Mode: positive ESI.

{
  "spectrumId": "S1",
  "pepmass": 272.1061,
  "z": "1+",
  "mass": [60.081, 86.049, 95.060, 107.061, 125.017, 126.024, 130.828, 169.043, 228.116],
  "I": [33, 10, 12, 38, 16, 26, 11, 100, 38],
  "label": ["C3H10N+", "", "C5H7N2+ (C6H11NO3S lost)", "C6H7N2+ (C5H11NO3S lost)", "C5H5N2S+ (C6H13NO3 lost)", "C5H6N2S+•", "", "C7H9N2OS+ (C4H9NO2 lost)", "C10H18N3OS+ (CO2 lost)"]
}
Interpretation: Ion formula C11H18N3O3S+; adduct and structure open. RT 418 s. CE 50.

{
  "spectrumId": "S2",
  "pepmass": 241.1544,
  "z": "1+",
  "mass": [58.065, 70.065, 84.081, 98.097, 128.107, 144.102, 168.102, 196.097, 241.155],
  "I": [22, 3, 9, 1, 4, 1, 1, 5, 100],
  "label": ["C3H8N+ (C9H13NO3 lost)", "C4H8N+ (C8H13NO3 lost)", "C5H10N+ (C7H11NO3 lost)", "C6H12N+ (C6H9NO3 lost)", "C7H14NO+ (C5H7NO2 lost)", "C7H14NO2+ (C5H7NO lost)", "C9H14NO2+ (C3H7NO lost)", "C10H14NO3+ (C2H7N lost)", "C12H21N2O3+ precursor"]
}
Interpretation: Ion formula C12H21N2O3+; adduct and structure open. RT 420 s. CE 50.
Possible structures (probability): 0.30 N,N-dimethyl-prolyl-proline, C[N+]1(C)CCCC1C(=O)N1CCCC1C(=O)O as [M]+ | 0.03 CN(C)CCC=CC(=O)N1CCCC1C(=O)O as [M+H]+ (in silico) | 0.67 something else

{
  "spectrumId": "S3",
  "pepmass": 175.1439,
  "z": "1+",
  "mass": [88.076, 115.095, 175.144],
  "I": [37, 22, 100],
  "label": ["C4H10NO+ (C4H9NO lost)", "", "C8H19N2O2+ precursor"]
}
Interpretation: Ion formula C8H19N2O2+; adduct and structure open. RT 418 s. CE 50.

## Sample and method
Mass spectrometer: Thermo Orbitrap Exploris 240
Run type: pooled QC
Run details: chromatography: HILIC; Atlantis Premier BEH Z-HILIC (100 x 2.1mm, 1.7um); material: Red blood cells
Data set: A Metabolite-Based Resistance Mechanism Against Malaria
